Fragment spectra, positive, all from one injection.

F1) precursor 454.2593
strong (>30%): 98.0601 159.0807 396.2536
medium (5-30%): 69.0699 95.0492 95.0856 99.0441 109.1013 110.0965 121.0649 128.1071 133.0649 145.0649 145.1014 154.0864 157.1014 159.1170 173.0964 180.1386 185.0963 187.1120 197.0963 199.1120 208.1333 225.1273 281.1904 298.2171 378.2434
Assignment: Composition C27H36NO5+; not identified further. Retention 445 s.
Peak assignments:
- 69.0699 C5H9+
- 95.0492 C6H7O+
- 95.0856 C7H11+
- 98.0601 C5H8NO+
- 99.0441 C5H7O2+
- 109.1013 C8H13+
- 110.0965 C7H12N+
- 121.0649 C8H9O+
- 128.1071 C7H14NO+
- 133.0649 C9H9O+
- 145.0649 C10H9O+
- 145.1014 C11H13+
- 154.0864 C8H12NO2+
- 157.1014 C12H13+
- 159.0807 C11H11O+
- 159.1170 C12H15+
- 173.0964 C12H13O+
- 180.1386 C11H18NO+
- 185.0963 C13H13O+
- 187.1120 C13H15O+
- 197.0963 C14H13O+
- 199.1120 C14H15O+
- 208.1333 C12H18NO2+
- 225.1273 C16H17O+
- 281.1904 C20H25O+ loss of C7H11NO4
- 298.2171 C20H28NO+ loss of C7H8O4
- 378.2434 C25H32NO2+ loss of C2H4O3
- 396.2536 C25H34NO3+ loss of C2H2O2

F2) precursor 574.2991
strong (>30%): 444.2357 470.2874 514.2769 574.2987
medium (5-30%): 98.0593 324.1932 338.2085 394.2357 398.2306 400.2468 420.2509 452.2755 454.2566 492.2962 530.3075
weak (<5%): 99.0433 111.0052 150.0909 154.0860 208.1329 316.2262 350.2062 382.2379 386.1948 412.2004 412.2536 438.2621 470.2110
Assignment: C29H45NNaO9+; most likely C29H45NO9 as [M+Na]+. No structure assigned. Retention 444 s.
Peak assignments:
- 98.0593 C5H8NO+
- 99.0433 C5H7O2+
- 111.0052 C3H4NaO3+
- 150.0909 C9H12NO+
- 154.0860 C8H12NO2+
- 208.1329 C12H18NO2+
- 316.2262 C20H30NO2+
- 324.1932 C19H27NNaO2+
- 338.2085 C20H29NNaO2+
- 394.2357 C23H33NNaO3+ loss of C6H12O6
- 412.2536 C18H38NO9+ loss of C11H7Na
- 420.2509 C25H35NNaO3+ loss of C4H10O6
- 444.2357 C23H35NNaO6+ loss of C6H10O3
- 452.2755 C26H39NNaO4+ loss of C3H6O5
- 470.2874 C26H41NNaO5+ loss of C3H4O4
- 492.2962 C27H42NO7+ loss of C2H3NaO2
- 514.2769 C27H41NNaO7+ loss of C2H4O2
- 530.3075 C28H45NNaO7+ loss of CO2
- 574.2987 C29H45NNaO9+ (precursor)

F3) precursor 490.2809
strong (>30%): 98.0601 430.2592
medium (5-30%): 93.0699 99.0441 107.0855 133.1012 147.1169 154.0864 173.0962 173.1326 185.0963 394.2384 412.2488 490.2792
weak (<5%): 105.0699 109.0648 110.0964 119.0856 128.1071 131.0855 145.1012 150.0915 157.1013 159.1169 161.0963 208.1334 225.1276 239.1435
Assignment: Composition C27H40NO7+; not identified further. Retention 446 s.
Peak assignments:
- 93.0699 C7H9+
- 98.0601 C5H8NO+
- 99.0441 C5H7O2+
- 107.0855 C8H11+
- 110.0964 C7H12N+
- 133.1012 C10H13+
- 145.1012 C11H13+
- 147.1169 C11H15+
- 150.0915 C9H12NO+
- 154.0864 C8H12NO2+
- 157.1013 C12H13+
- 173.0962 C12H13O+
- 173.1326 C13H17+
- 185.0963 C13H13O+
- 208.1334 C12H18NO2+
- 394.2384 C25H32NO3+ loss of C2H8O4
- 412.2488 C25H34NO4+ loss of C2H6O3
- 430.2592 C25H36NO5+ loss of C2H4O2
- 490.2792 C27H40NO7+ (precursor)

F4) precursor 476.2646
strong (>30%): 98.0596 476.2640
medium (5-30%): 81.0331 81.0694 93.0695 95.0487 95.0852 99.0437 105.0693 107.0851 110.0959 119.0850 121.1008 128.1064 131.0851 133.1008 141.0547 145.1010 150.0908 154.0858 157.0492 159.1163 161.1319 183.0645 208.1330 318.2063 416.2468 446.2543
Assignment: Composition C26H38NO7+; not identified further. Retention 445 s.
Peak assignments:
- 81.0331 C5H5O+
- 81.0694 C6H9+
- 93.0695 C7H9+
- 95.0487 C6H7O+
- 95.0852 C7H11+
- 98.0596 C5H8NO+
- 99.0437 C5H7O2+
- 105.0693 C8H9+
- 107.0851 C8H11+
- 110.0959 C7H12N+
- 119.0850 C9H11+
- 121.1008 C9H13+
- 128.1064 C7H14NO+
- 131.0851 C10H11+
- 133.1008 C10H13+
- 141.0547 C7H9O3+
- 145.1010 C11H13+
- 150.0908 C9H12NO+
- 154.0858 C8H12NO2+
- 157.0492 C7H9O4+
- 159.1163 C12H15+
- 161.1319 C12H17+
- 183.0645 C9H11O4+
- 208.1330 C12H18NO2+
- 318.2063 C19H28NO3+ loss of C7H10O4
- 446.2543 C25H36NO6+ loss of CH2O
- 476.2640 C26H38NO7+ (precursor)

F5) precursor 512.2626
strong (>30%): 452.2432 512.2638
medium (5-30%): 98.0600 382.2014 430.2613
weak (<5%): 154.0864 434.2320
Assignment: C27H39NNaO7+; most likely C27H39NO7 as [M+Na]+. No structure assigned. Retention 446 s.
Peak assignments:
- 98.0600 C5H8NO+
- 382.2014 C23H28NO4+ loss of C4H11NaO3
- 452.2432 C27H34NO5+ loss of H5NaO2
- 512.2638 C27H39NNaO7+ (precursor)
Chance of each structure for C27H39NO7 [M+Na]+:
- CC(=O)OC(C)C=CC(=O)NC1CC(C)C(CC=C(C)C=CC2OC(C)=CC3(CO3)C2O)OC1C (in silico) (7%)
- CC(=O)OC(C)C=CC(=O)NC1CCC(CC=C(C)C=CC2OC3(CC3)CC3(CO3)C2O)OC1C (5%)
- not listed (88%)

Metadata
Sample origin: Burkholderia
MS platform: Orbitrap ID-X
Preparation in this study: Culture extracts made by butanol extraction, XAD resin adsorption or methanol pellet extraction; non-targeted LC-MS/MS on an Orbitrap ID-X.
This injection: medium: M9; method: Orbitrap ID-X LC-MS/MS; extract: butanol
Project: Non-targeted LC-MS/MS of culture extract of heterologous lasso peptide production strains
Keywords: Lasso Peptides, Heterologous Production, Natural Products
